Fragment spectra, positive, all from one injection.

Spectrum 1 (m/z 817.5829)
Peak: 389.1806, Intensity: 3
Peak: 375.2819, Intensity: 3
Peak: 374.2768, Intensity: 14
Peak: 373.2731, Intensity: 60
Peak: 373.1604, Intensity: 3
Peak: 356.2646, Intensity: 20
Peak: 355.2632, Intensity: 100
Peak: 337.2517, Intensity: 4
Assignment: Ion formula C48H81O10+; adduct and structure open. Likely class: Steroids and steroid derivatives. (p = 1.00). RT = 0.7 min.
Fragment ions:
m/z 373.2731 C24H37O3+
m/z 355.2632 C24H35O2+
m/z 337.2517 C24H33O+
Chance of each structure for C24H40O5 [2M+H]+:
cholic acid, CC(CCC(=O)O)C1CCC2C3C(O)CC4CC(O)CCC4(C)C3CC(O)C12C (30%)
none of these (70%)

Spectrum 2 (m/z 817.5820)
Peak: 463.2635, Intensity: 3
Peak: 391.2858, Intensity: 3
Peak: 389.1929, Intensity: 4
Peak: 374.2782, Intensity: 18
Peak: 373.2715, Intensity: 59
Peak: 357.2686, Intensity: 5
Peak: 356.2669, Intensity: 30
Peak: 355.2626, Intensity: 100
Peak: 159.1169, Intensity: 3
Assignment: Ion formula C48H81O10+; adduct and structure open. Likely class: Steroids and steroid derivatives. (p = 1.00). RT = 0.7 min.
Fragment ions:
m/z 373.2715 C24H37O3+
m/z 355.2626 C24H35O2+
Chance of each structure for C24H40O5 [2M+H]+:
cholic acid, CC(CCC(=O)O)C1CCC2C3C(O)CC4CC(O)CCC4(C)C3CC(O)C12C (30%)
none of these (70%)

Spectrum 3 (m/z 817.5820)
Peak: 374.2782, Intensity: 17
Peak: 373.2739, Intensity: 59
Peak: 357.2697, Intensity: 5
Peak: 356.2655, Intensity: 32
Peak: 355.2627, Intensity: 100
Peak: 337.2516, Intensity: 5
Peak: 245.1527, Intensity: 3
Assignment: Ion formula C48H81O10+; adduct and structure open. Likely class: Steroids and steroid derivatives. (p = 1.00). RT = 0.9 min.
Fragment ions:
m/z 373.2739 C24H37O3+
m/z 355.2627 C24H35O2+
m/z 337.2516 C24H33O+
Chance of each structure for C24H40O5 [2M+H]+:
cholic acid, CC(CCC(=O)O)C1CCC2C3C(O)CC4CC(O)CCC4(C)C3CC(O)C12C (30%)
none of these (70%)

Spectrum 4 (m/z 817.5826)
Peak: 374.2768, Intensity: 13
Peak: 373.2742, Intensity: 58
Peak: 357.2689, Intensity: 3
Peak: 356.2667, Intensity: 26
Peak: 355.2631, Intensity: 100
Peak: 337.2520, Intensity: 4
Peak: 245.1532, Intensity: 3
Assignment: Ion formula C48H81O10+; adduct and structure open. (p = 1.00). RT = 1.0 min.
Fragment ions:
m/z 373.2742 C24H37O3+
m/z 355.2631 C24H35O2+
m/z 337.2520 C24H33O+
Chance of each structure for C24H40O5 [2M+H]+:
cholic acid, CC(CCC(=O)O)C1CCC2C3C(O)CC4CC(O)CCC4(C)C3CC(O)C12C (30%)
none of these (70%)

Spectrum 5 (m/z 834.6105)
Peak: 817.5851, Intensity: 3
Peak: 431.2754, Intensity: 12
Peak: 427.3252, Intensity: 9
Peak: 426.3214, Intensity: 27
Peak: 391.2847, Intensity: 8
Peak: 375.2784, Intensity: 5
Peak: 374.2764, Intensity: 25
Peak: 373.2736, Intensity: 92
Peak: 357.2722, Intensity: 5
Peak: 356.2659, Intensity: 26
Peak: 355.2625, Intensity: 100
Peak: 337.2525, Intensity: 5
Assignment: Ion formula C48H84NO10+; adduct and structure open. (p = 0.97). RT = 1.0 min.
Fragment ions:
m/z 426.3214 C24H44NO5+
m/z 391.2847 C24H39O4+
m/z 373.2736 C24H37O3+
m/z 355.2625 C24H35O2+
m/z 337.2525 C24H33O+

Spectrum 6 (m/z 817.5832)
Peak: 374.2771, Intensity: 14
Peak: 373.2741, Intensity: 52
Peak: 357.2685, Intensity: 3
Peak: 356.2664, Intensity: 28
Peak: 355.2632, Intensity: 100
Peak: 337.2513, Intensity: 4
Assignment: Ion formula C48H81O10+; adduct and structure open. Likely class: Steroids and steroid derivatives. (p = 1.00). RT = 1.0 min.
Fragment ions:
m/z 373.2741 C24H37O3+
m/z 355.2632 C24H35O2+
m/z 337.2513 C24H33O+
Chance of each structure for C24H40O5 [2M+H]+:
cholic acid, CC(CCC(=O)O)C1CCC2C3C(O)CC4CC(O)CCC4(C)C3CC(O)C12C (30%)
none of these (70%)

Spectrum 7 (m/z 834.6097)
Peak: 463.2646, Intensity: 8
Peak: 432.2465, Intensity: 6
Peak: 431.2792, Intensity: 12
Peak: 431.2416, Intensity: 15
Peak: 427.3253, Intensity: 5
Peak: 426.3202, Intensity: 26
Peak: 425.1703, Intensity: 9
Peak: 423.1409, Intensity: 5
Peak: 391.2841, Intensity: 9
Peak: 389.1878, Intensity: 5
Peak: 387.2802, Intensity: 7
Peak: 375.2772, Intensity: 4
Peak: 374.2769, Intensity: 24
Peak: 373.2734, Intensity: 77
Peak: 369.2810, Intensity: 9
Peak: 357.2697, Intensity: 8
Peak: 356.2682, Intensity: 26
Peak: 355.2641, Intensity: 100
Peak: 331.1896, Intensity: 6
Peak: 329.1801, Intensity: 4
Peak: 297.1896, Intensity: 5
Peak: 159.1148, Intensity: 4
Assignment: Ion formula C48H84NO10+; adduct and structure open. Likely class: Steroids and steroid derivatives. (p = 0.97). RT = 1.0 min.
Fragment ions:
m/z 431.2792 C26H39O5+
m/z 431.2416 C25H35O6+
m/z 426.3202 C24H44NO5+
m/z 391.2841 C24H39O4+
m/z 389.1878 C29H25O+
m/z 373.2734 C24H37O3+
m/z 355.2641 C24H35O2+
m/z 331.1896 C20H27O4+
m/z 329.1801 C13H29O9+
m/z 297.1896 C13H29O7+

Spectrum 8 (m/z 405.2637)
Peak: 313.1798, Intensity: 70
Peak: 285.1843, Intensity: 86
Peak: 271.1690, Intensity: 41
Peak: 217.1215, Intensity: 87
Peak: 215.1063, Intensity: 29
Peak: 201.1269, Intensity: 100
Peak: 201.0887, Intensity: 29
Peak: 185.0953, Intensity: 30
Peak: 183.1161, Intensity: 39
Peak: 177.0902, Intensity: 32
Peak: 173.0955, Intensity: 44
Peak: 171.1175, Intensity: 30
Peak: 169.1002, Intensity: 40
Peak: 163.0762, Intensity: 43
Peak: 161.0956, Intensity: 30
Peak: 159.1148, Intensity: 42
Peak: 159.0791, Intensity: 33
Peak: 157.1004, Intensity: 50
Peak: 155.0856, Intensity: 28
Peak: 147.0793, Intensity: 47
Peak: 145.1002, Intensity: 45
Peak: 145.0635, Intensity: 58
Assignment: Ion formula C24H37O5+; adduct and structure open. (p = 1.00). RT = 3.0 min.
Fragment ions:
m/z 285.1843 C19H25O2+
m/z 271.1690 C18H23O2+
m/z 217.1215 C14H17O2+
m/z 215.1063 C14H15O2+
m/z 201.1269 C14H17O+
m/z 185.0953 C13H13O+
m/z 183.1161 C14H15+
m/z 177.0902 C11H13O2+
m/z 173.0955 C12H13O+
m/z 171.1175 C13H15+
m/z 161.0956 C11H13O+
m/z 155.0856 C12H11+
m/z 147.0793 C10H11O+
m/z 145.0635 C10H9O+

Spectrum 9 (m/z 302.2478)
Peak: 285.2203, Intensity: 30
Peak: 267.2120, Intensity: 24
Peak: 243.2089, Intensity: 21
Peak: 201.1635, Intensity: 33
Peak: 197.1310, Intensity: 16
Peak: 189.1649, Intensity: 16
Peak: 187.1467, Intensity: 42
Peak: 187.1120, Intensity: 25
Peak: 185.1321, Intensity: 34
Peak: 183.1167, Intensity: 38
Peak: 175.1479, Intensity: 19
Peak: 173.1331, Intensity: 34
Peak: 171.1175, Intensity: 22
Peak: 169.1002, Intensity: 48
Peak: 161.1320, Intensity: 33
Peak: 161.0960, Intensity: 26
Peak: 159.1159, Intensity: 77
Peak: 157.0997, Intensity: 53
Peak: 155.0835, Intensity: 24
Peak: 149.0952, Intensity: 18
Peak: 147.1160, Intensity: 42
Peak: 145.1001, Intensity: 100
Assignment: Ion formula C20H32NO+; adduct and structure open. (p = 0.96). RT = 3.0 min.
Fragment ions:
m/z 285.2203 C20H29O+ (loss of NH3)
m/z 201.1635 C15H21+
m/z 187.1120 C13H15O+
m/z 185.1321 C14H17+
m/z 175.1479 C13H19+
m/z 173.1331 C13H17+
m/z 171.1175 C13H15+
m/z 161.1320 C12H17+
m/z 161.0960 C11H13O+
m/z 159.1159 C12H15+
m/z 149.0952 C10H13O+
m/z 147.1160 C11H15+

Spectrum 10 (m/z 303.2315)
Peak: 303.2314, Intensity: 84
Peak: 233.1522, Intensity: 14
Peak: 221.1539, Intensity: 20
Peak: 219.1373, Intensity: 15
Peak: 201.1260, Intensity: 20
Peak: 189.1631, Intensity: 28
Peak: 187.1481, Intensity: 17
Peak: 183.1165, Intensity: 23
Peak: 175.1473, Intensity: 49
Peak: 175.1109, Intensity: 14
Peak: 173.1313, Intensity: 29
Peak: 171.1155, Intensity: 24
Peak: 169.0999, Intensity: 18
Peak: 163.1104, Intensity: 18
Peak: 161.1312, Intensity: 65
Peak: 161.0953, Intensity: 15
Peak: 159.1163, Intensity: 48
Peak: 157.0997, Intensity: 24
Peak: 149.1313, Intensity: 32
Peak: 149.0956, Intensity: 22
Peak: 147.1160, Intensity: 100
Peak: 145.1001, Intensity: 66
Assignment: Ion formula C20H31O2+; adduct and structure open. (p = 1.00). RT = 3.7 min.
Fragment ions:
m/z 303.2314 precursor
m/z 233.1522 C15H21O2+ (loss of C5H10)
m/z 221.1539 C14H21O2+ (loss of C6H10)
m/z 219.1373 C14H19O2+ (loss of C6H12)
m/z 189.1631 C14H21+
m/z 187.1481 C14H19+
m/z 175.1473 C13H19+
m/z 175.1109 C12H15O+
m/z 173.1313 C13H17+
m/z 171.1155 C13H15+
m/z 161.1312 C12H17+
m/z 161.0953 C11H13O+
m/z 159.1163 C12H15+
m/z 149.1313 C11H17+
m/z 149.0956 C10H13O+
m/z 147.1160 C11H15+

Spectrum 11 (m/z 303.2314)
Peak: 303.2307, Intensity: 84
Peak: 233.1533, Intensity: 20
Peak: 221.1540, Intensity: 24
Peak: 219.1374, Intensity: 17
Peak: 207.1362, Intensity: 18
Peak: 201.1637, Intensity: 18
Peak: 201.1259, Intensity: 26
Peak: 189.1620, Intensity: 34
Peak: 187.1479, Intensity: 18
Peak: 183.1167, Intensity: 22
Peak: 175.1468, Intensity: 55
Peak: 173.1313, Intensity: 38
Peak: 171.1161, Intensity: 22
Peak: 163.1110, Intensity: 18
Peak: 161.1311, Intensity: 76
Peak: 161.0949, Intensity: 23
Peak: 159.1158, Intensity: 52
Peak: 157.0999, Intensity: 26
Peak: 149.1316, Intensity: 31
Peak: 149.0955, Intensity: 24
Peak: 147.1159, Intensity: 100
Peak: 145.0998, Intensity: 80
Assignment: Ion formula C20H31O2+; adduct and structure open. (p = 1.00). RT = 3.8 min.
Fragment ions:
m/z 303.2307 precursor
m/z 233.1533 C15H21O2+ (loss of C5H10)
m/z 221.1540 C14H21O2+ (loss of C6H10)
m/z 219.1374 C14H19O2+ (loss of C6H12)
m/z 201.1637 C15H21+
m/z 187.1479 C14H19+
m/z 173.1313 C13H17+
m/z 171.1161 C13H15+
m/z 163.1110 C11H15O+
m/z 161.0949 C11H13O+
m/z 159.1158 C12H15+
m/z 149.1316 C11H17+
m/z 149.0955 C10H13O+
m/z 147.1159 C11H15+

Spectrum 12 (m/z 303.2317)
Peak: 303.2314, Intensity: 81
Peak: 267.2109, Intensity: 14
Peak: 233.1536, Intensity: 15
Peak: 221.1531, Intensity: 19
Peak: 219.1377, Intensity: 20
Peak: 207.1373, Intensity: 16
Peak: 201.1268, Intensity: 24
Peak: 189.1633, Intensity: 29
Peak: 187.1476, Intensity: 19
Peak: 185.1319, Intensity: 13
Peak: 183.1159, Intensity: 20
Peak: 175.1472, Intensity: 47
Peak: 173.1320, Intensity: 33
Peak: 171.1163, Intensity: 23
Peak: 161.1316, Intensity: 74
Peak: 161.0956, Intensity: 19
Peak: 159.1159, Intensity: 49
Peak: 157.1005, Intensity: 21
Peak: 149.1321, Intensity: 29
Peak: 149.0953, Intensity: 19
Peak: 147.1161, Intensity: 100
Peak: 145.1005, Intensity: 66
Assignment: Ion formula C20H31O2+; adduct and structure open. (p = 1.00). RT = 3.8 min.
Fragment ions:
m/z 303.2314 precursor
m/z 267.2109 C20H27+ (loss of 2 H2O)
m/z 233.1536 C15H21O2+ (loss of C5H10)
m/z 221.1531 C14H21O2+ (loss of C6H10)
m/z 219.1377 C14H19O2+ (loss of C6H12)
m/z 207.1373 C13H19O2+ (loss of C7H12)
m/z 201.1268 C14H17O+
m/z 189.1633 C14H21+
m/z 187.1476 C14H19+
m/z 185.1319 C14H17+
m/z 175.1472 C13H19+
m/z 173.1320 C13H17+
m/z 171.1163 C13H15+
m/z 161.1316 C12H17+
m/z 161.0956 C11H13O+
m/z 159.1159 C12H15+
m/z 149.1321 C11H17+
m/z 149.0953 C10H13O+
m/z 147.1161 C11H15+

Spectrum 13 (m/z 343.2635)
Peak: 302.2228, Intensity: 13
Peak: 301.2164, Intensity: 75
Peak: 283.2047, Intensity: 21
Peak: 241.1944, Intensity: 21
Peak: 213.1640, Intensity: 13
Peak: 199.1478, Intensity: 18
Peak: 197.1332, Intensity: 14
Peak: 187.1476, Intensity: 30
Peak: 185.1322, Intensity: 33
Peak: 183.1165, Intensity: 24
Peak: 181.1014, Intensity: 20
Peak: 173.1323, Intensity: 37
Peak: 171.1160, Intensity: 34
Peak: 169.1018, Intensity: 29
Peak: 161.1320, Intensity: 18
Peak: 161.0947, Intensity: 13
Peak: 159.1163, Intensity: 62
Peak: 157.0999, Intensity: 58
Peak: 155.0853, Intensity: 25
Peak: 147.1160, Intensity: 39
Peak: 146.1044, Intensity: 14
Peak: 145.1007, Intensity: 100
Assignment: Ion formula C23H35O2+; adduct and structure open. (p = 0.92). RT = 3.9 min.
Fragment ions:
m/z 302.2228 C20H30O2+•
m/z 301.2164 C20H29O2+ (loss of C3H6)
m/z 283.2047 C20H27O+ (loss of C3H8O)
m/z 241.1944 C18H25+
m/z 213.1640 C16H21+
m/z 199.1478 C15H19+
m/z 187.1476 C14H19+
m/z 185.1322 C14H17+
m/z 183.1165 C14H15+
m/z 181.1014 C14H13+
m/z 173.1323 C13H17+
m/z 171.1160 C13H15+
m/z 161.1320 C12H17+
m/z 159.1163 C12H15+
m/z 155.0853 C12H11+
m/z 147.1160 C11H15+

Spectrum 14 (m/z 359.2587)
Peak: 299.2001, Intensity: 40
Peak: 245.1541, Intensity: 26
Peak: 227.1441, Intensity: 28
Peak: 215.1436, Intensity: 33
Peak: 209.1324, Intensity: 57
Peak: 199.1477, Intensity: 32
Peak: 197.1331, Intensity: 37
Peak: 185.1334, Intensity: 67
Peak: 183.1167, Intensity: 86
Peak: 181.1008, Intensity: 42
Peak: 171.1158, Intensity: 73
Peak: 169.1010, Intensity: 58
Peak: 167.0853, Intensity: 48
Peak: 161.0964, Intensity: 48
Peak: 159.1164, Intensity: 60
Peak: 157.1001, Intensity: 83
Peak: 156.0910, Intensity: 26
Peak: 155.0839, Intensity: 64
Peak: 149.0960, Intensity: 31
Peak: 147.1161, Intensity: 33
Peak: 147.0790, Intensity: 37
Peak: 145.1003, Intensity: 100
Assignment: Ion formula C23H35O3+; adduct and structure open. (p = 0.99). RT = 4.0 min.
Fragment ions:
m/z 299.2001 C20H27O2+ (loss of C3H8O)
m/z 245.1541 C16H21O2+
m/z 215.1436 C15H19O+
m/z 199.1477 C15H19+
m/z 183.1167 C14H15+
m/z 181.1008 C14H13+
m/z 171.1158 C13H15+
m/z 167.0853 C13H11+
m/z 161.0964 C11H13O+
m/z 159.1164 C12H15+
m/z 149.0960 C10H13O+
m/z 147.1161 C11H15+

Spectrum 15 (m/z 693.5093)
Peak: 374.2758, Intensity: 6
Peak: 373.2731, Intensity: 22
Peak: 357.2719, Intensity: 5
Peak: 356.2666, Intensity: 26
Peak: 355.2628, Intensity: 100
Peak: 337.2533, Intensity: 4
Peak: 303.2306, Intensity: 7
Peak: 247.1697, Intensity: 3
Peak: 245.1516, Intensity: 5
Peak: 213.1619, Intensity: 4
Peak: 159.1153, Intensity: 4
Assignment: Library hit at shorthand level: *OC1CCC2(C)C(C1)CC(O)C1C2CC(O)C2(C)C(C(C)CCC(=O)O)CCC12 with * = one 20:5 acyl chain | C44H68O6 | [M+H]+. RT = 4.8 min.
Fragment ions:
m/z 373.2731 C24H37O3+
m/z 355.2628 C24H35O2+
m/z 337.2533 C24H33O+
m/z 303.2306 C20H31O2+
m/z 247.1697 C16H23O2+

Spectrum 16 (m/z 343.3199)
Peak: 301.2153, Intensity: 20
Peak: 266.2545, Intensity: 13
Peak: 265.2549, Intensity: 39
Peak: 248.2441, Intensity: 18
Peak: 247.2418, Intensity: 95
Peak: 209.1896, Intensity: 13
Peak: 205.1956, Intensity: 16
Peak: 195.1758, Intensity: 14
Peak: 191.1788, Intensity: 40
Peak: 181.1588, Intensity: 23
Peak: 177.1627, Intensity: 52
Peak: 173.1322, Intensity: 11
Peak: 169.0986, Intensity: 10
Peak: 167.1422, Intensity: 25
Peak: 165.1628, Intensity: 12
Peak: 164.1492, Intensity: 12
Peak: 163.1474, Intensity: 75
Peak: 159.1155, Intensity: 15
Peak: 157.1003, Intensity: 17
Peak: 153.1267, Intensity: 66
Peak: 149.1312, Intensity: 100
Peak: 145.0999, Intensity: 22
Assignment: Ion C21H43O3+, likely [M+H]+ of C21H42O3; structure open. Likely class: Fatty Acyls. (p = 0.97). RT = 4.9 min.
Fragment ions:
m/z 247.2418 C18H31+ (loss of C3H12O3)
m/z 181.1588 C12H21O+
m/z 177.1627 C13H21+
m/z 167.1422 C11H19O+
m/z 165.1628 C12H21+
m/z 163.1474 C12H19+
m/z 153.1267 C10H17O+
m/z 149.1312 C11H17+

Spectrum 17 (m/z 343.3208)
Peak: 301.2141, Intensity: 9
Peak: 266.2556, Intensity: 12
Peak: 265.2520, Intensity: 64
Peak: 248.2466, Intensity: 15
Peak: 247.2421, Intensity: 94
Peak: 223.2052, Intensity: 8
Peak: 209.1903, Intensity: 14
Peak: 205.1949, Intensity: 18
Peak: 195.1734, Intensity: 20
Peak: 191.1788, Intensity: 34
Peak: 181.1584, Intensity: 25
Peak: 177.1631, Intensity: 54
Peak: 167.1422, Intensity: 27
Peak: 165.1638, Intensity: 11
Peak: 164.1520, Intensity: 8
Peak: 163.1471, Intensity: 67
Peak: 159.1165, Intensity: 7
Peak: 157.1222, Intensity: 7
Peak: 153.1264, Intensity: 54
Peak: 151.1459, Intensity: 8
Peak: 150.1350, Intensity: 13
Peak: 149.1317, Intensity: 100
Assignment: Ion C21H43O3+, likely [M+H]+ of C21H42O3; structure open. Likely class: Fatty Acyls. (p = 0.99). RT = 5.0 min.
Fragment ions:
m/z 265.2520 C18H33O+ (loss of C3H10O2)
m/z 247.2421 C18H31+ (loss of C3H12O3)
m/z 181.1584 C12H21O+
m/z 177.1631 C13H21+
m/z 167.1422 C11H19O+
m/z 165.1638 C12H21+
m/z 163.1471 C12H19+
m/z 157.1222 C9H17O2+
m/z 153.1264 C10H17O+
m/z 149.1317 C11H17+

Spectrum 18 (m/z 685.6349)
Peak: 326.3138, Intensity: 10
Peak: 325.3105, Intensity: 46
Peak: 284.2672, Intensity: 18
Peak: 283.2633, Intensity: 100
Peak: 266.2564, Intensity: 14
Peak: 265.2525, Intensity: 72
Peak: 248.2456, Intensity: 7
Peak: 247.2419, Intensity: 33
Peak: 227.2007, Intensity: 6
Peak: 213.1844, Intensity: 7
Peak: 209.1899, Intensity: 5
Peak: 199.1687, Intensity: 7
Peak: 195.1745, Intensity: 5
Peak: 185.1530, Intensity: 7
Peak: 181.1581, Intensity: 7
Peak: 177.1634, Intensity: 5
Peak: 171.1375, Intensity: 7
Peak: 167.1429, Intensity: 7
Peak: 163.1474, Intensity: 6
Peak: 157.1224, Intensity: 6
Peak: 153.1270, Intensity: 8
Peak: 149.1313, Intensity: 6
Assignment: Ion formula C42H85O6+; adduct and structure open. Likely class: Fatty Acyls. (p = 0.91). RT = 5.0 min.
Fragment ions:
m/z 325.3105 C21H41O2+
m/z 283.2633 C18H35O2+
m/z 265.2525 C18H33O+
m/z 247.2419 C18H31+
m/z 227.2007 C14H27O2+
m/z 213.1844 C13H25O2+
m/z 209.1899 C14H25O+
m/z 199.1687 C12H23O2+
m/z 195.1745 C13H23O+
m/z 185.1530 C11H21O2+
m/z 181.1581 C12H21O+
m/z 177.1634 C13H21+
m/z 171.1375 C10H19O2+
m/z 167.1429 C11H19O+
m/z 163.1474 C12H19+
m/z 157.1224 C9H17O2+
m/z 153.1270 C10H17O+
m/z 149.1313 C11H17+

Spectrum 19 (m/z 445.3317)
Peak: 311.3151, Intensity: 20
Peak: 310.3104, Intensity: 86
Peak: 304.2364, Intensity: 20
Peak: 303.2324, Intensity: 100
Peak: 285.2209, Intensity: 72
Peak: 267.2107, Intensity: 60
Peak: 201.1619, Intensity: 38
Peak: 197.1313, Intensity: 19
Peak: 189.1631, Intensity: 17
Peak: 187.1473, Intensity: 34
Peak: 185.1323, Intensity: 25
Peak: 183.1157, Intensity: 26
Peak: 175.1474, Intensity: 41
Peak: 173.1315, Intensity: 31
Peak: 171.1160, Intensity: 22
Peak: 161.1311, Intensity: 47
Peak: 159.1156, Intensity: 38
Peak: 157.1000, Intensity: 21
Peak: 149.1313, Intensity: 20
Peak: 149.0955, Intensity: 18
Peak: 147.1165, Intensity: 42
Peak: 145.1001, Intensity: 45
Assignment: C28H44O4, seen as [M+H]+: *OC(CCCCC)CC(=O)O with * = one 20:5 acyl chain. The chain is known only by its carbons and double bonds. RT = 5.2 min.
Fragment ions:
m/z 303.2324 C20H31O2+
m/z 285.2209 C20H29O+
m/z 267.2107 C20H27+
m/z 197.1313 C15H17+
m/z 189.1631 C14H21+
m/z 187.1473 C14H19+
m/z 185.1323 C14H17+
m/z 183.1157 C14H15+
m/z 175.1474 C13H19+
m/z 173.1315 C13H17+
m/z 171.1160 C13H15+
m/z 159.1156 C12H15+
m/z 149.1313 C11H17+
m/z 149.0955 C10H13O+
m/z 147.1165 C11H15+

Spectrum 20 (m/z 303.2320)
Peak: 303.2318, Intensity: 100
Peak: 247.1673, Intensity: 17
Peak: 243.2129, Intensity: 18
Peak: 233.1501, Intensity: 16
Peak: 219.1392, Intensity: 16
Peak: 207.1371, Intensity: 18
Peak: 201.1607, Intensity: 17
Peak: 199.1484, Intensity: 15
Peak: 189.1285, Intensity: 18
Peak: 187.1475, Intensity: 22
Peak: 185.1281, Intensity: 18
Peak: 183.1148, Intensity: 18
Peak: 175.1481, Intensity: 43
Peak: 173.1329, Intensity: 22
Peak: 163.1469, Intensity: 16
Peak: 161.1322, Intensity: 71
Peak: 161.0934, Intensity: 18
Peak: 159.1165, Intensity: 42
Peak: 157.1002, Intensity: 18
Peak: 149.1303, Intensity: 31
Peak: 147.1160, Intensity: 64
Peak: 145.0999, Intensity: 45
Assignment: Ion formula C20H31O2+; adduct and structure open. Another ion of the same compound would help confirm this. (p = 0.96). RT = 5.4 min.
Fragment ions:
m/z 303.2318 precursor
m/z 207.1371 C13H19O2+ (loss of C7H12)
m/z 199.1484 C15H19+
m/z 187.1475 C14H19+
m/z 175.1481 C13H19+
m/z 173.1329 C13H17+
m/z 163.1469 C12H19+
m/z 161.1322 C12H17+
m/z 159.1165 C12H15+
m/z 147.1160 C11H15+

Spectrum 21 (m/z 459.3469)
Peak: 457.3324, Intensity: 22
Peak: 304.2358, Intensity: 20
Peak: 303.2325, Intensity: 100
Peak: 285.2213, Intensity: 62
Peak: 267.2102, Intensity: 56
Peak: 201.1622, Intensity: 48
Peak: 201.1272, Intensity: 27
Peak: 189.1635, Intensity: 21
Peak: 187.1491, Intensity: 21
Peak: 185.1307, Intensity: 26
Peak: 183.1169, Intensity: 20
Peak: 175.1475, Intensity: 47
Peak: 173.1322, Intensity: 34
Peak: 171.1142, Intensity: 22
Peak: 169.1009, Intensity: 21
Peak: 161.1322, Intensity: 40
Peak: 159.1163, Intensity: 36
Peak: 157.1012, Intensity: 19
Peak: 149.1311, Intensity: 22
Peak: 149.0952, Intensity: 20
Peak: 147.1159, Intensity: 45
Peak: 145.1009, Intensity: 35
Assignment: Ion C29H47O4+, likely [M+H]+ of C29H46O4; structure open. Likely class: Fatty Acyls. (p = 0.92). RT = 5.5 min.
Fragment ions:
m/z 303.2325 C20H31O2+
m/z 285.2213 C20H29O+
m/z 267.2102 C20H27+
m/z 201.1272 C14H17O+
m/z 189.1635 C14H21+
m/z 183.1169 C14H15+
m/z 175.1475 C13H19+
m/z 173.1322 C13H17+
m/z 161.1322 C12H17+
m/z 159.1163 C12H15+
m/z 149.0952 C10H13O+
m/z 147.1159 C11H15+
Chance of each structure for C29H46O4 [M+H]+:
CCC=CCC=CCC=CCC=CCC=CCCCC(=O)OC(CCCCCC)CC(=O)O (30%)
CCC=CCC=CCC=CCC=CCC=CCCCC(=O)OC(CCCC)CCCC(=O)O (7%)
CCC=CCC=CCC=CCC=CCC=CCCCC(=O)OC(CC)CCCCCC(=O)O (in silico) (3%)
none of these (60%)

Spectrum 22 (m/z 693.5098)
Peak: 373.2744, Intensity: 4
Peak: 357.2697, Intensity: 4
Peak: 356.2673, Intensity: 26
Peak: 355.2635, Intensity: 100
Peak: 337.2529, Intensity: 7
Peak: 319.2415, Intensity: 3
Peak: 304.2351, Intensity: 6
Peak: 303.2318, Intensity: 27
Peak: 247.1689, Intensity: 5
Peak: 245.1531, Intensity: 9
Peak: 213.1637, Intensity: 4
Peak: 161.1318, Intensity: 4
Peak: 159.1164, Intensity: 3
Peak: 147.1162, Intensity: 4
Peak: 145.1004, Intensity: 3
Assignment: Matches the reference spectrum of *OC1CCC2(C)C(C1)CC(O)C1C2CC(O)C2(C)C(C(C)CCC(=O)O)CCC12 with * = one 20:5 acyl chain: C44H68O6, ion [M+H]+. RT = 5.6 min.
Fragment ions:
m/z 373.2744 C24H37O3+
m/z 355.2635 C24H35O2+
m/z 337.2529 C24H33O+
m/z 319.2415 C24H31+
m/z 303.2318 C20H31O2+
m/z 247.1689 C16H23O2+
m/z 245.1531 C16H21O2+
m/z 213.1637 C16H21+
m/z 161.1318 C12H17+
m/z 159.1164 C12H15+
m/z 147.1162 C11H15+

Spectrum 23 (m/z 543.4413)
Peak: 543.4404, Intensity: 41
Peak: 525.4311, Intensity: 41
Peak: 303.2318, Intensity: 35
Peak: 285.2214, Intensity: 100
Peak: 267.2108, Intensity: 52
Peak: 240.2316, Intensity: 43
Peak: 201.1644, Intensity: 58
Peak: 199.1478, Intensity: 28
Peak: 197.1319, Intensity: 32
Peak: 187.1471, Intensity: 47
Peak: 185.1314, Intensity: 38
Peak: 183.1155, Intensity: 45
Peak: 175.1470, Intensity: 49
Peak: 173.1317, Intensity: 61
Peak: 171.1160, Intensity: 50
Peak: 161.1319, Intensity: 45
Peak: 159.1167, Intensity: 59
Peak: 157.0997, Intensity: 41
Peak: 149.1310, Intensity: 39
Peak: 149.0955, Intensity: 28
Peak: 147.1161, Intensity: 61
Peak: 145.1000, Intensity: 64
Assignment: *OCCCCCCCCCCCCCCC(=O)O with * = one 20:5 acyl chain, C35H58O4, [M+H]+ (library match). RT = 6.5 min.
Fragment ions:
m/z 543.4404 precursor
m/z 525.4311 C35H57O3+ (loss of H2O)
m/z 303.2318 C20H31O2+
m/z 285.2214 C20H29O+
m/z 267.2108 C20H27+
m/z 201.1644 C15H21+
m/z 199.1478 C15H19+
m/z 197.1319 C15H17+
m/z 187.1471 C14H19+
m/z 185.1314 C14H17+
m/z 183.1155 C14H15+
m/z 175.1470 C13H19+
m/z 173.1317 C13H17+
m/z 171.1160 C13H15+
m/z 161.1319 C12H17+
m/z 159.1167 C12H15+
m/z 149.0955 C10H13O+
m/z 147.1161 C11H15+

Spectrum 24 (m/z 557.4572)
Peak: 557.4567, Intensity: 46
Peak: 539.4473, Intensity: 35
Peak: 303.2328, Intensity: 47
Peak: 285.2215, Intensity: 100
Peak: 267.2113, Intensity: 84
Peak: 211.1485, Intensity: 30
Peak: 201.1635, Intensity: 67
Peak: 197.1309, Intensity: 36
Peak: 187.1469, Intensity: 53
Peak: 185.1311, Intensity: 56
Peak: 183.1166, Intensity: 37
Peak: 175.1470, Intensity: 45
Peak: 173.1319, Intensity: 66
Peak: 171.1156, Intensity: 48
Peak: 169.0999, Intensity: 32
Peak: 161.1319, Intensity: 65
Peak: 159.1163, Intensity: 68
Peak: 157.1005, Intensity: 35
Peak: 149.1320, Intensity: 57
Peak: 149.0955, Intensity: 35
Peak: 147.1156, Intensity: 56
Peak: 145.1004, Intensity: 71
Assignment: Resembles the [M+H]+ spectrum of *OCCCCCCCCCCCCCCC(=O)O with * = one 20:5 acyl chain (m/z 543.4408); the precursor differs by +CH2. Likely C36H60O4, observed as [M+H]+. Reads as one more CH2 (methylated form or homolog). The formula is firmer than the structure. RT = 6.7 min.
Fragment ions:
m/z 557.4567 precursor
m/z 539.4473 C36H59O3+ (loss of H2O)
m/z 285.2215 C20H29O+
m/z 267.2113 C20H27+
m/z 211.1485 C16H19+
m/z 201.1635 C15H21+
m/z 187.1469 C14H19+
m/z 185.1311 C14H17+
m/z 183.1166 C14H15+
m/z 175.1470 C13H19+
m/z 173.1319 C13H17+
m/z 171.1156 C13H15+
m/z 161.1319 C12H17+
m/z 159.1163 C12H15+
m/z 149.1320 C11H17+
m/z 149.0955 C10H13O+
m/z 147.1156 C11H15+

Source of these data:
Mass spectrometer: maXis
Sample metadata: material: synthetic acyl ester mixture with fatty acid C20:5; method: LC-MS/MS, maXis Q-ToF, positive mode; run type: standard
Data set: Synthetic mixtures of acyl esters
